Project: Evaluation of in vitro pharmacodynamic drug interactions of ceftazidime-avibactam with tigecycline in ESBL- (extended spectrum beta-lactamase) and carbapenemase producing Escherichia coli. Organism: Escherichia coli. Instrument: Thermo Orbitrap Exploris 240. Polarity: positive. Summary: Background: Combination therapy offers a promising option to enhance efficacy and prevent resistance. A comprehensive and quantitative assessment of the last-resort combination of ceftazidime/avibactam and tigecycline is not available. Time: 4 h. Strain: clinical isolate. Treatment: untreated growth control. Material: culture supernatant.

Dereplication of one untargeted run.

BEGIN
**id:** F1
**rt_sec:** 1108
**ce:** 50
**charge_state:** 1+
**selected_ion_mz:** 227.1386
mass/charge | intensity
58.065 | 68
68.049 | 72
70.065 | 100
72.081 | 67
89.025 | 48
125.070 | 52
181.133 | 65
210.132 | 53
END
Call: Assigned ions: 181.133 C10H17N2O+, 72.081 C4H10N+, 70.065 C4H8N+, 68.049 C4H6N+, 58.065 C3H8N+. Ion C11H19N2O3+, likely [M+H]+ of C11H18N2O3; structure open. Confidence 0.85.

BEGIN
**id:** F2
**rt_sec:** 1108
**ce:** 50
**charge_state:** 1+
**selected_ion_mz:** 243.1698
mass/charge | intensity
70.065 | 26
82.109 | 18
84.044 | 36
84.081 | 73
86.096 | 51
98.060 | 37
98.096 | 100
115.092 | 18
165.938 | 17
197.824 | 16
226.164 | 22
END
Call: Fragments: 98.096 C6H12N+, 86.096 C5H12N+, 84.081 C5H10N+. Ion formula C12H23N2O3+; adduct and structure open. Confidence 0.96.

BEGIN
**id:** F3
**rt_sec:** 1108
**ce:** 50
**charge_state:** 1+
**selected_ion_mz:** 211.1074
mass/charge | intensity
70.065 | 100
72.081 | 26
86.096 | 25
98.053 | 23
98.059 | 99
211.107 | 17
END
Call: Ion formula C10H15N2O3+; adduct and structure open. Confidence 0.99.

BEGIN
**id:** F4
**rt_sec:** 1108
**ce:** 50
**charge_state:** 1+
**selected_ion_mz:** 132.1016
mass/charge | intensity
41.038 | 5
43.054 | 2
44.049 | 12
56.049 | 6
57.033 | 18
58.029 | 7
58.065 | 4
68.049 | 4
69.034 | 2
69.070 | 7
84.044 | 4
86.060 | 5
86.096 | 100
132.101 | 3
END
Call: Fragments: 86.096 C5H12N+, 69.070 C5H9+, 44.049 C2H6N+, 43.054 C3H7+, 41.038 C3H5+. C6H13NO2, [M+H]+: Leucine or an isomer (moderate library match). CC(C)CC(N)C(=O)O Ambiguous: Norleucine (CCCCC(N)C(=O)O) fits too.

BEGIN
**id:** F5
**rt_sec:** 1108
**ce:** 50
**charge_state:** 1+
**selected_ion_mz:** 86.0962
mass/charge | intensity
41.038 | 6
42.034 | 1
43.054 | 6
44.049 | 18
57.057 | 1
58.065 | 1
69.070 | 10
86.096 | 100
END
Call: Fragments: 69.070 C5H9+, 44.049 C2H6N+, 41.038 C3H5+. Ion formula C5H12N+; adduct and structure open. May be an in-source fragment. Confidence 1.00.

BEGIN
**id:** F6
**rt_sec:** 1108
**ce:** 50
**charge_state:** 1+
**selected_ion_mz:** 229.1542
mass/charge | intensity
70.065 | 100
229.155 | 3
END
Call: Ion formula C11H21N2O3+; adduct and structure open. Confidence 0.94.
Ranked candidates for C11H20N2O3 [M+H]+: Pro-ile, CCC(C)C(NC(=O)C1CCCN1)C(=O)O 0.15 | none of these 0.85

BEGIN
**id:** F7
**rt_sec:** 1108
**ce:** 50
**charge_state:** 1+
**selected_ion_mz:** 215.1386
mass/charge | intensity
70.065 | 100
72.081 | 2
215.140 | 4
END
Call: Ion C10H19N2O3+, likely [M+H]+ of C10H18N2O3; structure open. Class: Carboxylic acids and derivatives. Confidence 0.98.
Ranked candidates for C10H18N2O3 [M+H]+: H-Pro-Val-OH, CC(C)C(NC(=O)C1CCCN1)C(=O)O 0.26 | none of these 0.74

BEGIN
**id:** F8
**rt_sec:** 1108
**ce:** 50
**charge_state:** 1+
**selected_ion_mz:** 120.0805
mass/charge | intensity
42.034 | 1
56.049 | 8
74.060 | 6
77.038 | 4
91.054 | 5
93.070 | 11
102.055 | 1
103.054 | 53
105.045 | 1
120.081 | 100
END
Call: Main product ions: 103.054 C8H7+, 93.070 C7H9+, 56.049 C3H6N+. Ion formula C8H10N+; adduct and structure open. May be an in-source fragment. Confidence 1.00.

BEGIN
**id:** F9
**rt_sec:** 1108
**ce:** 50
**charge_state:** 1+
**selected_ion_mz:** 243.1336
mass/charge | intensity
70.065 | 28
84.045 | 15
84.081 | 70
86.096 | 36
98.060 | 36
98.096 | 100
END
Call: Fragments: 98.096 C6H12N+, 98.060 C5H8NO+, 86.096 C5H12N+, 84.081 C5H10N+. Ion formula C11H19N2O4+; adduct and structure open. Confidence 0.99.

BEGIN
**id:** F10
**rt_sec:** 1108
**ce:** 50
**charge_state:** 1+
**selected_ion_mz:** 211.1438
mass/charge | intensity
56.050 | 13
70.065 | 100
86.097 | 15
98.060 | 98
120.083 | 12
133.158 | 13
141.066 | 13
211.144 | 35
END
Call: Fragment formulas: 98.060 C5H8NO+, 86.097 C5H12N+, 70.065 C4H8N+. Ion formula C11H19N2O2+; adduct and structure open. Confidence 1.00.

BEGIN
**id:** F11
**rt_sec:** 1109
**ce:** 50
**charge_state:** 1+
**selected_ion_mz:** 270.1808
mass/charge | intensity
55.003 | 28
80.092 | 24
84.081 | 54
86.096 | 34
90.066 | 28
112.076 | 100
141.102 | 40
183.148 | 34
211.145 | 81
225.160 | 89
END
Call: Peaks explained: 225.160 C12H21N2O2+, 112.076 C6H10NO+. Ion formula C13H24N3O3+; adduct and structure open. Confidence 0.94.

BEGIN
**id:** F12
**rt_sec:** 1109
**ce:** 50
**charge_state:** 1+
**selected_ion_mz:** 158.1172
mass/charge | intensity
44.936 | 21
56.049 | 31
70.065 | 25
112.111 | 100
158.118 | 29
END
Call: Peaks explained: 112.111 C7H14N+, 70.065 C4H8N+, 56.049 C3H6N+. Ion C8H16NO2+, likely [M+H]+ of C8H15NO2; structure open. Confidence 0.92.

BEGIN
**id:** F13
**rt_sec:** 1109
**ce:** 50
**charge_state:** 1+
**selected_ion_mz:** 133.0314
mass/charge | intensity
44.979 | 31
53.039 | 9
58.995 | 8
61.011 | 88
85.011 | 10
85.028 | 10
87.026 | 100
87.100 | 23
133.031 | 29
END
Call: Ion formula C5H9O2S+; adduct and structure open. Confidence 1.00.

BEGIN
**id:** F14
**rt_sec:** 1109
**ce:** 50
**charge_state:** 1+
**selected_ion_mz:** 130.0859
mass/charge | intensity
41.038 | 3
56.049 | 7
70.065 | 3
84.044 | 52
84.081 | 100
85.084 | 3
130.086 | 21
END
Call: Fragments: 84.081 C5H10N+, 84.044 C4H6NO+. Ion formula C6H12NO2+; adduct and structure open. Confidence 1.00.

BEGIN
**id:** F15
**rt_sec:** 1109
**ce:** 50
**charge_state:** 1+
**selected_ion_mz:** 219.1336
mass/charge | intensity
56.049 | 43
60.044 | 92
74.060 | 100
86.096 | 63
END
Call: Ion C9H19N2O4+, likely [M+H]+ of C9H18N2O4; structure open. Class: Carboxylic acids and derivatives. Confidence 0.99.

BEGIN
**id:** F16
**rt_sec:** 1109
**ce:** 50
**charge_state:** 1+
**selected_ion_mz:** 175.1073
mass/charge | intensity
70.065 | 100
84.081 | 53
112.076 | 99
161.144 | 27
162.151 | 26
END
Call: Main product ions: 112.076 C6H10NO+, 84.081 C5H10N+, 70.065 C4H8N+. Ion C7H15N2O3+, likely [M+H]+ of C7H14N2O3; structure open. Class: Carboxylic acids and derivatives. Confidence 0.91.

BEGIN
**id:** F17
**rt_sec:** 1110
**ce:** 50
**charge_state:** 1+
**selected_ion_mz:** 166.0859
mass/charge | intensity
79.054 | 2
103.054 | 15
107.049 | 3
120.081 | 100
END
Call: Neutral losses: CH2O2 (formic acid (or H2O + CO)) to 120.081. Characteristic ions: 120.081 phenylalanine immonium. C9H11NO2, seen as [M+H]+. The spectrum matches Phenylalanine, NC(Cc1ccccc1)C(=O)O (MSI level 2).

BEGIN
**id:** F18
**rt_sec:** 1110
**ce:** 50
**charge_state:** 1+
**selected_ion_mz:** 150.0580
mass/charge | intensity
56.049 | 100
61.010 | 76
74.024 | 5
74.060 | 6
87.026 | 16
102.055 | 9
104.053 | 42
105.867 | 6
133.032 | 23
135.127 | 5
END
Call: Neutral losses: H3N (ammonia) to 133.032, CH2O2 (formic acid (or H2O + CO)) to 104.053. Neutral formula C5H11NO2S ([M+H]+); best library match Methionine, SMILES NC(CCSC)C(=O)O. Regioisomers cannot be ruled out by MS2.

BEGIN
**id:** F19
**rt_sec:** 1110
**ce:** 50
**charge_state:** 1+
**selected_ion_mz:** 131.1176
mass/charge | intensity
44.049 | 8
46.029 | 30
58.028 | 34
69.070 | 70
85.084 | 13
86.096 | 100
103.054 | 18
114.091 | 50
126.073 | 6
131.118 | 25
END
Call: Fragment formulas: 86.096 C5H12N+, 69.070 C5H9+. Ion C6H15N2O+, likely [M+H]+ of C6H14N2O; structure open. Class: Carboxylic acids and derivatives. Confidence 0.96.
Ranked candidates for C6H14N2O [M+H]+: N-(5-aminopentyl)formamide, NCCCCCNC=O 0.45 | none of these 0.55

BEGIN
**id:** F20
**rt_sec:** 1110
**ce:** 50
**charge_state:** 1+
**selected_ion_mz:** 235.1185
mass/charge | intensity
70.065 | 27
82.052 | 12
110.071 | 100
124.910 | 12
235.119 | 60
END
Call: Main product ions: 110.071 C5H8N3+, 70.065 C4H8N+. C11H14N4O2, seen as [M+H]+; assigned to Cyclo(his-pro), O=C1C(Cc2cnc[nH]2)N=C(O)C2CCCN12. Confidence 0.96.
Ranked candidates for C11H14N4O2 [M+H]+: Cyclo(his-pro), O=C1C(Cc2cnc[nH]2)N=C(O)C2CCCN12 0.96 | none of these 0.04

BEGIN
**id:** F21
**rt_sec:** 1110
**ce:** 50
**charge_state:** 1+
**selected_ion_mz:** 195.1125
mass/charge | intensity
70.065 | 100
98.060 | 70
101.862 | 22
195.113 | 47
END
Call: Fragments: 98.060 C5H8NO+, 70.065 C4H8N+. Ion formula C10H15N2O2+; adduct and structure open. Confidence 0.99.

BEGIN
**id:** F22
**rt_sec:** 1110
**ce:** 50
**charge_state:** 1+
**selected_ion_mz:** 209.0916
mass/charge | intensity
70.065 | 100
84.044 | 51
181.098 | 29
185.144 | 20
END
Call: Peaks explained: 84.044 C4H6NO+, 70.065 C4H8N+. Ion formula C10H13N2O3+; adduct and structure open. Class: Carboxylic acids and derivatives. Confidence 1.00.
Ranked candidates: 1,7-diazatricyclo[7.3.0.03,7]dodecane-2,6,8-trione, O=C1C2CCC(=O)N2C(=O)C2CCCN12 as [M+H]+ 0.21 | Cyclo(Pro-Glu), O=C(O)CCC1NC(=O)C2CCCN2C1=O as [M+H-H2O]+ 0.10 | PyroGlu-Pro, O=C1CCC(C(=O)N2CCCC2C(=O)O)N1 as [M+H-H2O]+ 0.06 | none of these 0.63

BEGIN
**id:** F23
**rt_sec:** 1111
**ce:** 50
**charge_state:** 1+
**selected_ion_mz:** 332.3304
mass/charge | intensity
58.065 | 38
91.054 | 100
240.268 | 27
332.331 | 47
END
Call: Peaks explained: 240.268 C16H34N+, 91.054 C7H7+, 58.065 C3H8N+. Ion formula C23H42N+; adduct and structure open. Confidence 1.00.

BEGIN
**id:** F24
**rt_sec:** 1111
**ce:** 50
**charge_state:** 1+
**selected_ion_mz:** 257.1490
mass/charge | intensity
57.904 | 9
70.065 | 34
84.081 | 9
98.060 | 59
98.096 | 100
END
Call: Fragment formulas: 98.096 C6H12N+, 98.060 C5H8NO+, 84.081 C5H10N+, 70.065 C4H8N+. Ion C12H21N2O4+, likely [M+H]+ of C12H20N2O4; structure open. Confidence 0.75.
Ranked candidates for C12H20N2O4 [M+H]+: CCC(C)C(NC(=O)CN1CCCC1=O)C(=O)O 0.10 | CC(C)CC(NC(=O)C1CCCN1C=O)C(=O)O (in silico) 0.06 | CCC(C)C(NC(=O)C1CCCN1C=O)C(=O)O (in silico) 0.05 | CC(C)CC(NC(=O)CN1CCCC1=O)C(=O)O 0.03 | none of these 0.76

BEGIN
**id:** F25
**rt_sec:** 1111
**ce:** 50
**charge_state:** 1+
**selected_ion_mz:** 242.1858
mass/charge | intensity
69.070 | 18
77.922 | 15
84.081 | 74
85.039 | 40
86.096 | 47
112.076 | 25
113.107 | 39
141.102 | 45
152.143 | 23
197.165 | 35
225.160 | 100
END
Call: Fragments: 225.160 C12H21N2O2+, 141.102 C7H13N2O+, 113.107 C6H13N2+, 86.096 C5H12N+, 85.039 C3H5N2O+, 84.081 C5H10N+. Ion C12H24N3O2+, likely [M+H]+ of C12H23N3O2; structure open. Confidence 0.74.
Ranked candidates for C12H23N3O2 [M+H]+: 3-(4-aminobutyl)-6-(2-methylpropyl)piperazine-2,5-dione, CC(C)CC1NC(=O)C(CCCCN)NC1=O 0.34 | 3-(4-aminobutyl)-6-[(2S)-butan-2-yl]piperazine-2,5-dione, CCC(C)C1NC(=O)C(CCCCN)NC1=O (in silico) 0.12 | none of these 0.54
